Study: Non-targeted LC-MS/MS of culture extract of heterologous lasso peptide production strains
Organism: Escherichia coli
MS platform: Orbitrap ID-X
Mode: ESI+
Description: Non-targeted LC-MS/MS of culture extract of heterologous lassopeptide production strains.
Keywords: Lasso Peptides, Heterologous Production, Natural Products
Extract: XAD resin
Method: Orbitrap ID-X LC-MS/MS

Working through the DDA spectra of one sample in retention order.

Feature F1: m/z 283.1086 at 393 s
(70.0650,100%) (C4H8N+)
(89.0597,5%)
(130.0652,91%) (C9H8N+ (C7H7NO3 lost))
(227.1188,41%) (C14H15N2O+ (C2O2 lost))
(255.1145,6%)
(283.1107,5%) (C16H15N2O3+ precursor)
Interpretation: Precursor ion composition C16H15N2O3+; no structure assigned.

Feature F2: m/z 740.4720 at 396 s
(86.0963,18%) (C5H12N+)
(87.0441,5%) (C4H7O2+)
(89.0596,20%)
(132.0809,5%) (C9H10N+)
(133.0859,9%)
(144.0808,5%) (C10H10N+)
(159.0916,48%) (C10H11N2+)
(183.1491,100%) (C10H19N2O+)
(185.1649,22%) (C10H21N2O+)
(211.1441,47%) (C11H19N2O2+)
(213.1597,20%) (C11H21N2O2+)
(272.1762,4%) (C16H22N3O+)
(300.1706,6%) (C17H22N3O2+)
(301.1548,71%) (C17H21N2O3+)
(310.2128,24%) (C16H28N3O3+)
(318.1813,60%) (C17H24N3O3+)
(395.3010,8%)
(397.2238,30%)
(423.2975,14%) (C22H39N4O4+)
(496.2910,7%) (C27H38N5O4+)
(528.3167,84%)
(609.3745,13%) (C33H49N6O5+ (C6H13NO2 lost))
Interpretation: C39H62N7O7+; most likely C39H61N7O7 as [M+H]+. No structure assigned. Confidence 1.00.

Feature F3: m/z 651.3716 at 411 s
(130.0501,6%) (C5H8NO3+)
(147.0766,18%) (C5H11N2O3+)
(227.1030,5%) (C10H15N2O4+)
(244.1295,100%) (C10H18N3O4+)
(309.1814,12%)
Interpretation: Ion formula C31H51N6O9+; adduct and structure open. Confidence 0.95.

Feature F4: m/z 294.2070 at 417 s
(57.0700,29%) (C4H9+)
(67.0543,6%) (C5H7+)
(79.0542,6%) (C6H7+)
(81.0699,24%) (C6H9+)
(82.0653,4%) (C5H8N+)
(84.0445,5%) (C4H6NO+)
(84.0808,32%) (C5H10N+)
(96.0808,23%) (C6H10N+ (C11H18O3 lost))
(109.0649,36%) (C7H9O+ (C10H19NO2 lost))
(109.1012,5%) (C8H13+ (C9H15NO3 lost))
(122.0968,4%) (C8H12N+ (C9H16O3 lost))
(124.0756,5%) (C7H10NO+ (C10H18O2 lost))
(125.0962,12%) (C8H13O+ (C9H15NO2 lost))
(126.0914,43%) (C7H12NO+ (C10H16O2 lost))
(150.0912,5%) (C9H12NO+ (C8H16O2 lost))
(152.0707,100%) (C8H10NO2+ (C9H18O lost))
(168.1021,52%) (C9H14NO2+ (C8H14O lost))
(169.1226,28%) (C10H17O2+ (C7H11NO lost))
(223.1332,13%) (C13H19O3+ (C4H9N lost))
(247.1694,13%) (C16H23O2+ (CH5NO lost))
(249.1853,7%) (C16H25O2+ (CH3NO lost))
(251.2013,7%) (C16H27O2+ (HNCO lost))
(276.1963,46%) (C17H26NO2+ (H2O lost))
(294.2070,37%) (C17H28NO3+ precursor)
Interpretation: Ion formula C17H28NO3+; adduct and structure open. Confidence 1.00.

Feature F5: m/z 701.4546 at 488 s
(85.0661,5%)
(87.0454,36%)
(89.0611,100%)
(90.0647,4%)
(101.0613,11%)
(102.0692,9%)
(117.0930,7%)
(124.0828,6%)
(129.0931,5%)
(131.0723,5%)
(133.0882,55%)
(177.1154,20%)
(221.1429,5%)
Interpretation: Unknown.

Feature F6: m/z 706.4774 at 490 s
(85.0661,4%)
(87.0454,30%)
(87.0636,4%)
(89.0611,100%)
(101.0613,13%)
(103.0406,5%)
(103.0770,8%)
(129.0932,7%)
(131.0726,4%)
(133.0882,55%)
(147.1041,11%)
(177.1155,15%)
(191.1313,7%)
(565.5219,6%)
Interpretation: Unknown.

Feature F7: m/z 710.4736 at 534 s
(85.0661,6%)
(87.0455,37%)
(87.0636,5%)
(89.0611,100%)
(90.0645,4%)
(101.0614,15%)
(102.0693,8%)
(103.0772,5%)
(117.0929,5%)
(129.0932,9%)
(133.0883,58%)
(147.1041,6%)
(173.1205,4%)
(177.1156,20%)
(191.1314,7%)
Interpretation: No annotation.

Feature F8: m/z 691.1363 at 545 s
(80.0544,6%)
(85.0648,6%) (C5H9O+)
(87.0440,36%) (C4H7O2+)
(87.0622,6%)
(89.0597,100%) (C4H9O2+)
(101.0597,19%) (C5H9O2+)
(102.0675,6%)
(103.0753,8%) (C5H11O2+)
(109.0755,6%)
(117.0910,5%) (C6H13O2+)
(129.0911,9%) (C7H13O2+)
(133.0861,57%)
(147.1018,11%) (C7H15O3+)
(173.1177,4%) (C9H17O3+)
(177.1126,16%) (C8H17O4+)
(191.1284,7%) (C9H19O4+)
(235.1549,4%) (C11H23O5+)
Interpretation: Formula only (level 4): C27H30O21, [M+H]+.

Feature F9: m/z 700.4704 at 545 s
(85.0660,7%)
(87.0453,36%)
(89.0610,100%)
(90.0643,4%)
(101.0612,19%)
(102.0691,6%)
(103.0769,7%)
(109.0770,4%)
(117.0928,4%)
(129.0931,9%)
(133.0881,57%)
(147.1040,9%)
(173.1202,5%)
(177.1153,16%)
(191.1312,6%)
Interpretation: No annotation.

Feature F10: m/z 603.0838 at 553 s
(80.0542,7%)
(85.0646,8%) (C5H9O+)
(87.0438,34%) (C4H7O2+)
(87.0620,9%)
(89.0595,100%) (C4H9O2+)
(101.0595,20%) (C5H9O2+)
(102.0673,8%)
(103.0751,10%) (C5H11O2+)
(109.0752,5%)
(129.0909,8%) (C7H13O2+)
(131.0883,4%)
(133.0859,53%)
(147.1015,11%) (C7H15O3+)
(177.1123,16%)
(191.1281,8%)
Interpretation: Level 4: C23H22O19 | [M+H]+.

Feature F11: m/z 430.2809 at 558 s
(84.0443,38%) (C4H6NO+)
(96.0444,5%) (C5H6NO+)
(98.0600,16%) (C5H8NO+)
(108.0444,7%) (C6H6NO+)
(109.0285,5%) (C6H5O2+)
(124.0394,5%) (C6H6NO2+)
(126.0550,100%) (C6H8NO2+)
(138.0551,69%) (C7H8NO2+)
(144.0657,9%) (C6H10NO3+)
(168.0659,55%) (C8H10NO3+)
(186.0766,23%) (C8H12NO4+)
(204.0872,4%) (C8H14NO5+)
Interpretation: Ion formula C22H40NO7+; adduct and structure open. Confidence 0.99.
Structure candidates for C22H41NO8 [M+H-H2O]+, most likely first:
CCCCCCCCCCCC(O)CC(=O)OC1C(O)C(CO)OC(O)C1NC(C)=O 9%
something else 91%

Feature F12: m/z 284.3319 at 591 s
(57.0696,12%) (C4H9+)
(60.0806,55%) (C3H10N+)
(71.0854,5%) (C5H11+)
(91.0539,3%)
(98.9610,3%)
(99.0434,2%)
(130.0647,27%)
(233.8988,2%)
(284.3315,100%) (C19H42N+ precursor)
Interpretation: Ion formula C19H42N+; adduct and structure open. Confidence 1.00.

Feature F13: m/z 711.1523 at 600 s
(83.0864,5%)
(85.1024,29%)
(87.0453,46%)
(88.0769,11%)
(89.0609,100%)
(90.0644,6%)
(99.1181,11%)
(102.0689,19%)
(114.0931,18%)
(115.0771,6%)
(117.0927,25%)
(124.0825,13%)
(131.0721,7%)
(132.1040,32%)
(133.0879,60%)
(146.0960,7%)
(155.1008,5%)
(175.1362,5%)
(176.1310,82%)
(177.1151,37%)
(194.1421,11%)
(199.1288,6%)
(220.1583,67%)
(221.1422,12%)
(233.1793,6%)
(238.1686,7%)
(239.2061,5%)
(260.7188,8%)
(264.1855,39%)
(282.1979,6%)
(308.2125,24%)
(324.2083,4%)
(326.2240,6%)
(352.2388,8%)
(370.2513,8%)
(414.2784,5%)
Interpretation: No annotation.

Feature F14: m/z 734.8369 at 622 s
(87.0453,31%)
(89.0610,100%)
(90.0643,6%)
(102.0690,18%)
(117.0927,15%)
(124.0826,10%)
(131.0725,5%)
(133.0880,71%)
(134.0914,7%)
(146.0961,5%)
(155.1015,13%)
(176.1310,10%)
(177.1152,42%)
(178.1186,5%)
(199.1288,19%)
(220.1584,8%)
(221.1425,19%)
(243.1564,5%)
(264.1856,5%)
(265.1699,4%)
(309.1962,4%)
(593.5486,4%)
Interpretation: No confident match or formula.

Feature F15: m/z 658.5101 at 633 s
(87.0440,13%) (C4H7O2+)
(89.0596,100%) (C4H9O2+)
(103.0753,4%) (C5H11O2+)
(115.1117,10%) (C7H15O+)
(117.0910,14%) (C6H13O2+)
(133.0859,62%)
(173.1538,23%) (C10H21O2+)
(177.1123,13%) (C8H17O4+)
(459.2799,23%) (C20H43O11+ (C13H29N lost))
Interpretation: C33H72NO11+; most likely C33H68O11 as [M+NH4]+. No structure assigned. Class: Organooxygen compounds. Confidence 0.75.
Structure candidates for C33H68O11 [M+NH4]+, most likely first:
C13-Alcohol-10-ethoxylate, CCCCCCCCCCCCCOCCOCCOCCOCCOCCOCCOCCOCCOCCOCCO 22%
CCCCCCCCCCCC(C)OCCOCCOCCOCCOCCOCCOCCOCCOCCOCCO 20%
CC(C)CCCCCCCCCCOCCOCCOCCOCCOCCOCCOCCOCCOCCOCCO 5%
something else 53%

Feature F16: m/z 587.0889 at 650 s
(87.0438,24%) (C4H7O2+)
(87.0802,6%) (C5H11O+)
(89.0595,100%) (C4H9O2+)
(90.0629,6%)
(101.0595,22%) (C5H9O2+)
(103.0388,12%) (C4H7O3+)
(103.0751,27%) (C5H11O2+)
(115.0751,6%) (C6H11O2+)
(115.1115,11%) (C7H15O+)
(117.0908,12%) (C6H13O2+)
(129.0907,4%) (C7H13O2+)
(131.1065,4%) (C7H15O2+)
(133.0858,42%)
(147.1015,23%) (C7H15O3+)
(161.1172,7%)
(173.1538,19%)
(177.1122,9%)
(191.1279,12%)
(205.1438,9%)
Interpretation: Best formula C23H22O18 as [M+H]+; not identified further.

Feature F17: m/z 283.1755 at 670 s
(89.0596,100%) (C4H9O2+ (C8H18O5 lost))
(133.0862,18%)
(134.0964,7%)
(135.0994,4%)
Interpretation: Ion formula C12H27O7+; adduct and structure open. Class: Organooxygen compounds. Possibly formed in the source. Confidence 1.00.

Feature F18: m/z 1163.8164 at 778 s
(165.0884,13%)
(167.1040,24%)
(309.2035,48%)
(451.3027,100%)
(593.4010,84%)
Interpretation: Not annotated.

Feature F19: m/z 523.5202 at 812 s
(89.0593,6%)
(254.2478,11%) (C16H32NO+)
(267.2795,31%) (C17H35N2+)
(268.2635,96%) (C17H34NO+)
(281.2953,31%) (C18H37N2+)
(282.2793,100%) (C18H36NO+)
(285.2904,30%) (C17H37N2O+)
(295.3104,5%) (C19H39N2+)
(296.2955,9%) (C19H38NO+)
(299.3062,32%) (C18H39N2O+)
(313.3217,5%) (C19H41N2O+)
(523.5191,8%) (C33H67N2O2+ precursor)
Interpretation: C33H67N2O2+; most likely C33H66N2O2 as [M+H]+. No structure assigned. Class: Fatty Acyls. Confidence 0.97.
Structure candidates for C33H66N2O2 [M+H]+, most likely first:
N-[(hexadecanoylamino)methyl]hexadecanamide, CCCCCCCCCCCCCCCC(=O)NCNC(=O)CCCCCCCCCCCCCCC 11%
CCCCCCCCCCCCCCCC(=O)NCCNC(=O)CCCCCCCCCCCCCC (in silico) 7%
N-[3-(pentadecanoylamino)propyl]pentadecanamide, CCCCCCCCCCCCCCC(=O)NCCCNC(=O)CCCCCCCCCCCCCC 4%
something else 78%

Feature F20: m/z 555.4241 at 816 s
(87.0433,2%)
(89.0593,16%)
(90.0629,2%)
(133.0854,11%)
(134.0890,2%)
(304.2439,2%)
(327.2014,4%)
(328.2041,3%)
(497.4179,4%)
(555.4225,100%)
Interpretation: Unassigned.

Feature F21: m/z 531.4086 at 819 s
(71.0853,11%) (C5H11+)
(73.0281,16%) (C3H5O2+)
(77.0053,5%) (C2H5OS+)
(85.1009,6%) (C6H13+)
(97.1009,7%) (C7H13+)
(105.0002,100%) (C3H5O2S+)
(345.2099,8%) (C18H33O4S+ (C12H26O lost))
Interpretation: Level 3: C30H58O5S | [M+H]+ | CCCCCCCCCCCCOC(=O)CCSCCC(=O)OCCCCCCC(O)CCCCC or isomer Branching and double-bond position are not determined by this spectrum.
